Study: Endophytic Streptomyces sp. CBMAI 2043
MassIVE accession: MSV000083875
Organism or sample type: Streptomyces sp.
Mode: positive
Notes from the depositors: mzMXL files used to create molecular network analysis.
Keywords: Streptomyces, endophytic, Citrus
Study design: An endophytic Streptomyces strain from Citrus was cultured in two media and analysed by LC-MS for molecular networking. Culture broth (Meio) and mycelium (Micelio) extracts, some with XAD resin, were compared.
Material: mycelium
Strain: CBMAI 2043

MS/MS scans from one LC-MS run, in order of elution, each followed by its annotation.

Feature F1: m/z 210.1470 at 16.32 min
strong (>30%): 124.1115 [C8H14N+ (C4H6O2 lost)] 137.0834 [C8H11NO+•] 152.1074 [C9H14NO+ (C3H6O lost)] 192.1388 [C12H18NO+ (H2O lost)]
medium (5-30%): 55.0536 [C4H7+] 59.0486 [C3H7O+] 107.0858 [C8H11+] 109.0883 111.0803 [C7H11O+ (C5H9NO lost)] 125.1160 138.0891 153.1109 162.0930 193.1422
weak (<5%): 83.0853 93.0690 108.0812 150.0916 [C9H12NO+ (C3H8O lost)]
Interpretation: C12H20NO2+; most likely C12H19NO2 as [M+H]+. No structure assigned. Estimated probability 0.97.

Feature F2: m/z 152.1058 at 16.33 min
strong (>30%): 137.0837 [C8H11NO+•]
medium (5-30%): 81.0702 [C6H9+ (C3H5NO lost)] 91.0548 [C7H7+ (C2H7NO lost)] 107.0850 [C8H11+ (CH3NO lost)] 108.0812 [C7H10N+ (C2H4O lost)] 109.0881 111.0807 [C7H11O+ (C2H3N lost)] 124.1122 [C8H14N+ (CO lost)] 138.0864 152.1075 [precursor]
weak (<5%): 55.0544 77.0381 79.0546 82.0662 83.0867 93.0698 [C7H9+ (C2H5NO lost)] 94.0664 95.0726
Interpretation: C9H14NO+; most likely C9H13NO as [M+H]+. No structure assigned. Estimated probability 0.95.

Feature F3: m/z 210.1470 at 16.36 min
strong (>30%): 124.1121 [C8H14N+ (C4H6O2 lost)] 137.0835 [C8H11NO+•] 152.1077 [C9H14NO+ (C3H6O lost)] 192.1391 [C12H18NO+ (H2O lost)]
medium (5-30%): 55.0542 [C4H7+] 59.0489 [C3H7O+] 109.0885 111.0811 [C7H11O+ (C5H9NO lost)] 138.0891 153.1108 162.0919 [C10H12NO+ (C2H8O lost)] 193.1419
weak (<5%): 83.0847 93.0700 [C7H9+] 107.0855 [C8H11+] 122.0980 125.1163 150.0914 [C9H12NO+ (C3H8O lost)]
Interpretation: C12H20NO2+; most likely C12H19NO2 as [M+H]+. No structure assigned. Estimated probability 0.97.

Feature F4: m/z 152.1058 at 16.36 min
strong (>30%): 137.0836 [C8H11NO+•]
medium (5-30%): 55.0543 [C4H7+ (C5H7NO lost)] 79.0542 [C6H7+ (C3H7NO lost)] 94.0651 [C6H8N+ (C3H6O lost)] 107.0855 [C8H11+ (CH3NO lost)] 108.0804 [C7H10N+ (C2H4O lost)] 109.0881 111.0809 [C7H11O+ (C2H3N lost)] 124.1121 [C8H14N+ (CO lost)] 138.0878 152.1069 [precursor]
weak (<5%): 81.0693 83.0857 91.0542 93.0695 [C7H9+ (C2H5NO lost)] 96.0808 110.0951 125.1149
Interpretation: C9H14NO+; most likely C9H13NO as [M+H]+. No structure assigned. Estimated probability 0.95.

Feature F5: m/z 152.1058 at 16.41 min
strong (>30%): 137.0835 [C8H11NO+•]
medium (5-30%): 55.0540 [C4H7+ (C5H7NO lost)] 79.0540 [C6H7+ (C3H7NO lost)] 81.0701 [C6H9+ (C3H5NO lost)] 82.0650 [C5H8N+ (C4H6O lost)] 91.0537 [C7H7+ (C2H7NO lost)] 93.0707 [C7H9+ (C2H5NO lost)] 107.0851 [C8H11+ (CH3NO lost)] 108.0813 [C7H10N+ (C2H4O lost)] 109.0886 111.0805 [C7H11O+ (C2H3N lost)] 124.1119 [C8H14N+ (CO lost)] 134.0963 [C9H12N+ (H2O lost)] 138.0860 152.1074 [precursor]
weak (<5%): 77.0385 [C6H5+ (C3H9NO lost)] 135.1039 136.0757 [C8H10NO+ (CH4 lost)]
Interpretation: Ion formula C9H14NO+; adduct and structure open. Estimated probability 0.99. Co-elutes with F3, which gives this ion as a fragment: possibly formed in the source.

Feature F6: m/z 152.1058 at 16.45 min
strong (>30%): 124.1123 [C8H14N+ (CO lost)] 137.0839 [C8H11NO+•]
medium (5-30%): 55.0541 [C4H7+ (C5H7NO lost)] 56.0203 58.0645 [C3H8N+ (C6H6O lost)] 65.0379 [C5H5+ (C4H9NO lost)] 72.9367 83.0861 [C6H11+ (C3H3NO lost)] 94.0648 [C6H8N+ (C3H6O lost)] 96.0807 [C6H10N+ (C3H4O lost)] 107.0842 108.0784 109.0877 110.0956 [C7H12N+ (C2H2O lost)] 111.0809 [C7H11O+ (C2H3N lost)] 125.1165 138.0865 152.1064 [precursor]
Interpretation: C9H14NO+; most likely C9H13NO as [M+H]+. No structure assigned. Estimated probability 0.93.

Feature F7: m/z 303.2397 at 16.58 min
strong (>30%): 150.1282 [C10H16N+] 303.2432 [precursor]
medium (5-30%): 58.0648 [C3H8N+] 98.0956 [C6H12N+] 148.1145 151.1318 179.1268 228.1757 [C16H22N+ (C3H9NO lost)] 285.2321 [C19H29N2+ (H2O lost)]
weak (<5%): 140.0702 152.1078 168.1024 178.1210 188.1442 [C13H18N+] 206.1557 218.1530 [C14H20NO+ (C5H11N lost)] 235.1412 246.1862 [C16H24NO+ (C3H7N lost)]
Interpretation: Level 4: C19H30N2O | [M+H]+.

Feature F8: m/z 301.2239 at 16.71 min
strong (>30%): 150.1281 [C10H16N+]
medium (5-30%): 58.0648 [C3H8N+] 98.0965 [C6H12N+] 151.1334 164.1073 [C10H14NO+] 244.1692 [C16H22NO+ (C3H7N lost)] 285.2321 301.2279 [precursor]
weak (<5%): 99.1010 121.0518 136.1117 138.1286 148.1115 178.1233 [C11H16NO+] 193.1721 213.1525 218.1536 228.1754 [C16H22N+ (C3H7NO lost)]
Interpretation: Best ion formula, uncertain: C19H29N2O+. Estimated probability 0.66.

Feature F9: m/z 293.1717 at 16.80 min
strong (>30%): 57.0692 [C4H9+] 181.0505 [C9H9O4+] 209.1172 [C12H17O3+ (C5H8O lost)] 237.1128 [C13H17O4+ (C4H8 lost)] 293.1745 [precursor]
medium (5-30%): 81.0330 [C5H5O+] 81.0678 83.0840 111.0446 [C6H7O2+] 112.0833 127.0748 [C7H11O2+] 153.0528 156.1369 167.1047 195.1018 [C11H15O3+ (C6H10O lost)] 219.1024 [C13H15O3+ (C4H10O lost)] 238.1171 269.1997
Interpretation: Ion formula C17H25O4+; adduct and structure open. Estimated probability 0.93.

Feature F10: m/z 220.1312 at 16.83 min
strong (>30%): 73.0648 [C4H9O+] 97.9690 137.0837 [C8H11NO+•] 164.1432 [C11H18N+ (C2O2 lost)] 192.1389 [C12H18NO+ (CO lost)] 220.1341 [precursor]
medium (5-30%): 58.0649 [C3H8N+] 98.9844 122.0969 [C8H12N+ (C5H6O2 lost)] 148.1111 149.0844 [C9H11NO+•] 150.0930 151.0988 [C9H13NO+•] 152.1074 [C9H14NO+ (C4H4O lost)] 162.0920 [C10H12NO+ (C3H6O lost)] 164.1068 [C10H14NO+ (C3H4O lost)] 177.1152 [C11H15NO+•] 193.1420
Interpretation: Ion formula C13H18NO2+; adduct and structure open. Estimated probability 0.97.

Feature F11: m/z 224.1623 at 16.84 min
strong (>30%): 73.0648 [C4H9O+] 137.0837 [C8H11NO+•] 192.1390 [C12H18NO+ (CH4O lost)]
medium (5-30%): 74.0678 97.9689 98.9849 101.9500 138.0874 150.0911 [C9H12NO+ (C4H10O lost)] 152.1077 [C9H14NO+ (C4H8O lost)] 162.0934 177.1160 178.1196 224.1640 [precursor]
weak (<5%): 58.0647 113.9636 136.0762 [C8H10NO+ (C5H12O lost)] 193.1422
Interpretation: C13H22NO2+; most likely C13H21NO2 as [M+H]+. No structure assigned. Estimated probability 0.96.

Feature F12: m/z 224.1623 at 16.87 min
strong (>30%): 73.0648 [C4H9O+] 137.0836 [C8H11NO+•]
medium (5-30%): 138.0879 150.0908 [C9H12NO+ (C4H10O lost)] 152.1071 [C9H14NO+ (C4H8O lost)] 177.1146 192.1389 [C12H18NO+ (CH4O lost)] 193.1423
weak (<5%): 74.0684 93.0685 97.9692 108.0809 136.0755 [C8H10NO+ (C5H12O lost)] 162.0907 [C10H12NO+ (C3H10O lost)] 224.1639 [precursor]
Interpretation: C13H22NO2+; most likely C13H21NO2 as [M+H]+. No structure assigned. Estimated probability 0.97.

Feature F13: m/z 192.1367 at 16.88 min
strong (>30%): 137.0837 [C8H11NO+•] 192.1389 [precursor]
medium (5-30%): 69.0334 [C4H5O+] 72.9373 105.0699 [C8H9+ (C4H9NO lost)] 113.9637 119.0851 [C9H11+ (C3H7NO lost)] 122.0594 [C7H8NO+ (C5H10 lost)] 122.0960 [C8H12N+ (C4H6O lost)] 135.0442 136.0761 [C8H10NO+ (C4H8 lost)] 138.0866 148.1129 [C10H14N+ (C2H4O lost)] 150.0913 [C9H12NO+ (C3H6 lost)] 162.0913 [C10H12NO+ (C2H6 lost)] 175.1120 [C12H15O+ (NH3 lost)] 176.1071 [C11H14NO+ (CH4 lost)] 177.1153 [C11H15NO+•]
Interpretation: Ion formula C12H18NO+; adduct and structure open. Estimated probability 1.00.

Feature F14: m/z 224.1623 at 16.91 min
strong (>30%): 137.0837 [C8H11NO+•]
medium (5-30%): 73.0647 [C4H9O+] 138.0875 150.0914 [C9H12NO+ (C4H10O lost)] 192.1389 [C12H18NO+ (CH4O lost)]
weak (<5%): 97.9689 136.0763 [C8H10NO+ (C5H12O lost)] 152.1080 162.0920 177.1150 193.1423
Interpretation: C13H22NO2+; most likely C13H21NO2 as [M+H]+. No structure assigned. Estimated probability 0.96.

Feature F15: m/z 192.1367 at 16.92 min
strong (>30%): 137.0838 [C8H11NO+•] 192.1384 [precursor]
medium (5-30%): 72.9375 98.9828 105.0693 [C8H9+ (C4H9NO lost)] 108.0809 [C7H10N+ (C5H8O lost)] 122.0592 [C7H8NO+ (C5H10 lost)] 136.0767 [C8H10NO+ (C4H8 lost)] 138.0870 148.1123 [C10H14N+ (C2H4O lost)] 150.0912 [C9H12NO+ (C3H6 lost)] 162.0909 [C10H12NO+ (C2H6 lost)] 176.1069 [C11H14NO+ (CH4 lost)] 177.1153 [C11H15NO+•] 178.1166
weak (<5%): 68.9811 110.0603 [C6H8NO+ (C6H10 lost)] 113.9638
Interpretation: Ion formula C12H18NO+; adduct and structure open. Estimated probability 1.00.

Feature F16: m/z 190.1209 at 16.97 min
strong (>30%): 162.1286 [C11H16N+ (CO lost)] 175.0993 [C11H13NO+•] 190.1232 [precursor]
medium (5-30%): 81.0703 [C6H9+] 137.0836 [C8H11NO+•] 146.0961 [C10H12N+ (C2H4O lost)] 147.1040 [C10H13N+•] 148.1104 163.1314 172.1130 [C12H14N+ (H2O lost)] 176.1035
weak (<5%): 79.0543 [C6H7+] 120.0807 [C8H10N+ (C4H6O lost)] 132.0827 150.0914 [C9H12NO+ (C3H4 lost)] 160.0756 [C10H10NO+ (C2H6 lost)] 174.0899 177.1156
Interpretation: Ion formula C12H16NO+; adduct and structure open. Estimated probability 0.99.

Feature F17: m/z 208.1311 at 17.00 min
strong (>30%): 190.1235 [C12H16NO+ (H2O lost)]
medium (5-30%): 138.0918 [C8H12NO+ (C4H6O lost)] 162.1284 [C11H16N+ (CH2O2 lost)] 165.1147 175.0996 [C11H13NO+•] 191.1266 208.1337 [precursor]
weak (<5%): 84.9596 139.0946 164.1074 176.1029
Interpretation: Ion formula C12H18NO2+; adduct and structure open. Estimated probability 0.99.

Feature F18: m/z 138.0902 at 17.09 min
strong (>30%): 138.0919 [precursor]
medium (5-30%): 94.0652 [C6H8N+ (C2H4O lost)] 95.0733 98.9846
weak (<5%): 56.9641 67.0542 [C5H7+ (C3H5NO lost)] 77.0387 [C6H5+ (C2H7NO lost)] 80.9735 81.0576 91.0536 [C7H7+ (CH5NO lost)] 93.0701 [C7H9+ (CH3NO lost)] 96.0796 100.1123 108.0818 [C7H10N+ (CH2O lost)] 110.0969 [C7H12N+ (CO lost)] 111.1000 123.0679 [C7H9NO+•] 136.0769
Interpretation: C8H12NO+; most likely C8H11NO as [M+H]+. No structure assigned. Class: Pyridines and derivatives. Estimated probability 0.93.

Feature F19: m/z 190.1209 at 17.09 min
strong (>30%): 162.1280 [C11H16N+ (CO lost)] 175.0997 [C11H13NO+•] 190.1229 [precursor]
medium (5-30%): 147.1043 [C10H13N+•] 174.0921 [C11H12NO+ (CH4 lost)] 176.1031
weak (<5%): 81.0699 93.0702 [C7H9+ (C5H7NO lost)] 105.0703 [C8H9+ (C4H7NO lost)] 109.0654 [C7H9O+ (C5H7N lost)] 110.0728 145.1010 [C11H13+ (CH3NO lost)] 146.0962 [C10H12N+ (C2H4O lost)] 148.1122 [C10H14N+ (C2H2O lost)] 160.0761 [C10H10NO+ (C2H6 lost)] 162.0901 163.1310 172.1129 [C12H14N+ (H2O lost)]
Interpretation: C12H16NO+; most likely C12H15NO as [M+H]+. No structure assigned. Estimated probability 0.86.

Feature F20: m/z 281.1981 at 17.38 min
strong (>30%): 251.1548 [C17H19N2+ (C2H6 lost)] 281.2013 [precursor]
medium (5-30%): 252.1577 266.1776 [C18H22N2+•] 267.1822
weak (<5%): 158.0964 172.1115 211.1213 236.1305 265.1707 268.2004
Interpretation: Ion formula C19H25N2+; adduct and structure open. Estimated probability 0.95.

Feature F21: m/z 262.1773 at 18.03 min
strong (>30%): 262.1802 [precursor]
medium (5-30%): 57.0702 [C4H9+]
weak (<5%): 58.0643 [C3H8N+] 59.0486 [C3H7O+] 69.0696 [C5H9+] 150.1272 [C10H16N+] 189.0915 [C12H13O2+ (C4H11N lost)] 192.1012 [C11H14NO2+ (C5H10 lost)] 193.1587 [C13H21O+ (C3H3NO lost)] 201.1101 208.1164 219.1249 [C13H17NO2+•] 220.1334 [C13H18NO2+ (C3H6 lost)] 223.2061 224.2140 226.1643 246.1461 247.1579 [C15H21NO2+•]
Interpretation: Ion formula C16H24NO2+; adduct and structure open. Estimated probability 0.96.

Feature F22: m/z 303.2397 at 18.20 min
strong (>30%): 150.1282 [C10H16N+] 303.2435 [precursor]
medium (5-30%): 58.0647 [C3H8N+] 98.0960 [C6H12N+] 133.1021 [C10H13+] 151.1306 228.1754 [C16H22N+ (C3H9NO lost)] 246.1835 285.2324 [C19H29N2+ (H2O lost)] 286.2360
weak (<5%): 138.1279 [C9H16N+] 151.0933 178.1215 188.1436 189.1387 [C12H17N2+] 206.1516 265.2533 270.2045
Interpretation: Best formula C19H30N2O as [M+H]+; not identified further.

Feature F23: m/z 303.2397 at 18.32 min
strong (>30%): 150.1281 [C10H16N+] 303.2441 [precursor]
medium (5-30%): 98.0962 [C6H12N+] 152.1077 [C9H14NO+] 218.1539 [C14H20NO+ (C5H11N lost)] 228.1754 [C16H22N+ (C3H9NO lost)] 246.1851 [C16H24NO+ (C3H7N lost)] 285.2321 [C19H29N2+ (H2O lost)]
weak (<5%): 58.0657 69.0698 110.0952 137.0946 151.1322 152.1330 188.1465 206.1553 214.1494 286.2391
Interpretation: Formula only (level 4): C19H30N2O, [M+H]+.

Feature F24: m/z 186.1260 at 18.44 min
strong (>30%): 171.1051 [C12H13N+•]
medium (5-30%): 172.1079 186.1280 [precursor]
weak (<5%): 145.0886 158.0965 159.1048 170.0968 [C12H12N+ (CH4 lost)]
Interpretation: Ion formula C13H16N+; adduct and structure open. Estimated probability 0.99.

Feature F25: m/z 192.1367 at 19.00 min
strong (>30%): 192.1389 [precursor]
medium (5-30%): 55.0536 [C4H7+] 109.0882 113.9637 122.0970 [C8H12N+ (C4H6O lost)] 137.0832 [C8H11NO+•] 150.0907 [C9H12NO+ (C3H6 lost)] 162.0920 [C10H12NO+ (C2H6 lost)]
weak (<5%): 58.0652 [C3H8N+] 72.9375 81.0698 [C6H9+] 108.0810 [C7H10N+ (C5H8O lost)] 128.0188 138.0892 149.1217 159.1031 163.0945 164.1439 [C11H18N+ (CO lost)]
Interpretation: Ion formula C12H18NO+; adduct and structure open. Estimated probability 0.99.

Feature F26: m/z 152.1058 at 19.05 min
strong (>30%): 109.0879 124.1107 137.0833 [C8H11NO+•]
medium (5-30%): 69.9922 79.0534 [C6H7+ (C3H7NO lost)] 81.0698 [C6H9+ (C3H5NO lost)] 91.0556 93.0686 94.0644 [C6H8N+ (C3H6O lost)] 97.0515 107.0855 [C8H11+ (CH3NO lost)] 108.0805 [C7H10N+ (C2H4O lost)] 110.0604 [C6H8NO+ (C3H6 lost)] 111.0795 115.0547 136.0746 138.0903 152.1079 [precursor]
Interpretation: C9H14NO+; most likely C9H13NO as [M+H]+. No structure assigned. Estimated probability 0.93.

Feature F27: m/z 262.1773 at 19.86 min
strong (>30%): 262.1806 [precursor]
medium (5-30%): 57.0702 [C4H9+] 58.0645 [C3H8N+] 73.0647 [C4H9O+] 81.0706 [C6H9+] 189.0935 192.1393 [C12H18NO+ (C4H6O lost)] 219.1253 [C13H17NO2+•] 223.2065 247.1590
weak (<5%): 58.0749 109.0654 [C7H9O+] 135.0264 139.1097 161.0960 [C11H13O+] 178.1599 [C12H20N+ (C4H4O2 lost)] 222.1487 [C13H20NO2+ (C3H4 lost)] 245.1568
Interpretation: Ion formula C16H24NO2+; adduct and structure open. Estimated probability 0.95.

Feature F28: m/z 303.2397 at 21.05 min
strong (>30%): 150.1280 [C10H16N+] 303.2429 [precursor]
medium (5-30%): 58.0644 [C3H8N+] 148.1113 [C10H14N+] 151.1319 228.1752 [C16H22N+ (C3H9NO lost)] 268.2036 285.2318 [C19H29N2+ (H2O lost)] 286.2161 [C19H28NO+ (NH3 lost)]
weak (<5%): 94.0646 [C6H8N+] 97.1021 [C7H13+] 113.1154 122.0567 176.1429 [C12H18N+] 213.1503 215.1561 229.1834 246.1861
Interpretation: Best formula C19H30N2O as [M+H]+; not identified further.

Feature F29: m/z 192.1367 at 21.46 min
strong (>30%): 83.0491 [C5H7O+] 162.0920 [C10H12NO+ (C2H6 lost)] 192.1391 [precursor]
medium (5-30%): 55.0541 [C4H7+] 67.0545 [C5H7+] 108.0814 [C7H10N+ (C5H8O lost)] 122.0967 [C8H12N+ (C4H6O lost)] 147.1175 [C11H15+ (CH3NO lost)] 150.0908 [C9H12NO+ (C3H6 lost)] 159.1043 163.0944 164.1429 [C11H18N+ (CO lost)]
weak (<5%): 58.0646 [C3H8N+] 119.0864 135.0438 137.0828 151.1124 [C10H15O+ (C2H3N lost)] 176.1061 [C11H14NO+ (CH4 lost)]
Interpretation: Ion formula C12H18NO+; adduct and structure open. Estimated probability 0.99.
